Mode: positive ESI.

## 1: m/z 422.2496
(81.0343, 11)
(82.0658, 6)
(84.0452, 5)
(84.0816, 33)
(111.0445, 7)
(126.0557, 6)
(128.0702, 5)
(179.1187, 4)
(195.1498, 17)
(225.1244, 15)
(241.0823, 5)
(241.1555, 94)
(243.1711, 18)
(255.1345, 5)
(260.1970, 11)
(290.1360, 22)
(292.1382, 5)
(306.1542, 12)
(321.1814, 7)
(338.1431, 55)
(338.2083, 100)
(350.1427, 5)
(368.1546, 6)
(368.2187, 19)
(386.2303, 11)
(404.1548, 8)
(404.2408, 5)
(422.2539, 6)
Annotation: Likely formula C18H35N3O8 ([M+H]+, ion C18H36N3O8+). Class: Carboxylic acids and derivatives. (p = 0.91). Elutes at 3.5 min.

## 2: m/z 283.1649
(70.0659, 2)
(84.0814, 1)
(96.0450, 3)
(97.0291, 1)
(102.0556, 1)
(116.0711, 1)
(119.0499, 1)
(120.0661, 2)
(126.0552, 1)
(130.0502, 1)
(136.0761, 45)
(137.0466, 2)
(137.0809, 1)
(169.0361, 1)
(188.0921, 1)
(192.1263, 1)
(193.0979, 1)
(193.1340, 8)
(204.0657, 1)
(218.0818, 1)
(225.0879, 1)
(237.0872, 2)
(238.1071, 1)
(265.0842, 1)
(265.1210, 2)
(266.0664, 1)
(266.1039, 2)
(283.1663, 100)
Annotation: Ion formula probably C14H23N2O4+. (p = 0.86). Elutes at 3.5 min.

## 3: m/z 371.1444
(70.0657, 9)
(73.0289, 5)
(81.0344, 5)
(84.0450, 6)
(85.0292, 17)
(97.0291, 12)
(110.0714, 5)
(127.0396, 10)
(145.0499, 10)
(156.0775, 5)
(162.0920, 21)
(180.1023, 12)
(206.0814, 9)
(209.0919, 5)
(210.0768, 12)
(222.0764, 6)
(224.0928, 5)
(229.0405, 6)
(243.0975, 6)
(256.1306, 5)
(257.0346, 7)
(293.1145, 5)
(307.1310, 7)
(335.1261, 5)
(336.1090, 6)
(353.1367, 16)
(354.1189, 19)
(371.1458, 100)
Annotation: C16H23N2O8+ fits the precursor and fragments; [M+H]+ of C16H22N2O8. Structure not assigned. Elutes at 3.5 min.

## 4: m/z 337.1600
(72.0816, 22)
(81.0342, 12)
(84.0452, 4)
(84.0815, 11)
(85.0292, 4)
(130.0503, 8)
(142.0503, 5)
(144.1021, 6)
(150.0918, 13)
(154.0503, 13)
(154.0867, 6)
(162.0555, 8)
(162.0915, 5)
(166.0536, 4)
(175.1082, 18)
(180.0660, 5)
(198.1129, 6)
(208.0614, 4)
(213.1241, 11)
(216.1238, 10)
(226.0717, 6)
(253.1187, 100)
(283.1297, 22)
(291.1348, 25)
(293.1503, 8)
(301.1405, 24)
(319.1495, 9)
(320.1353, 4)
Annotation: Likely formula C13H24N2O8 ([M+H]+, ion C13H25N2O8+). Class: Carboxylic acids and derivatives. (p = 0.98). Elutes at 3.5 min.

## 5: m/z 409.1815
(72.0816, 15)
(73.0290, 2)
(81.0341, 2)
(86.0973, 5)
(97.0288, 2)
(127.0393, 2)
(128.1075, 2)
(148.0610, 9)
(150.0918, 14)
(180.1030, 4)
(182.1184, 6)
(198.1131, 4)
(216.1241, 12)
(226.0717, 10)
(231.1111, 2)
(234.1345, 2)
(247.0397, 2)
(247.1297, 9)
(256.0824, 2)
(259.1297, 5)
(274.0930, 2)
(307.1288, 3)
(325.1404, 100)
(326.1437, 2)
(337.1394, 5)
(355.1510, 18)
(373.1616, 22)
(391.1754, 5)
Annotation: Likely formula C16H28N2O10 ([M+H]+, ion C16H29N2O10+). Class: Carboxylic acids and derivatives. (p = 0.96). Elutes at 3.5 min.
Possible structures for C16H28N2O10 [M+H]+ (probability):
- 11% N-(1-deoxyfructos-1-yl)-valyl-glutamate, CC(C)C(NCC1(O)OCC(O)C(O)C1O)C(=O)NC(CCC(=O)O)C(=O)O
- 3% N-(1-deoxyfructos-1-yl)-isoleucyl-aspartate, CCC(C)C(NCC1(O)OCC(O)C(O)C1O)C(=O)NC(CC(=O)O)C(=O)O
- 3% CC(C)C(NCC(=O)C(O)C(O)C(O)CO)C(=O)NC(CCC(=O)O)C(=O)O (in silico)
- 83% other

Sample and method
Source given for the study: cereal vinegar sediment (food)
MS platform: Q Exactive HF-X
Run details: extract: 80% methanol; material: cereal vinegar sediment; method: positive mode, HSS T3, Q Exactive HF-X
Project: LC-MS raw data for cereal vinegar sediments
Keywords: cereal vinegar sediment, LC-MS
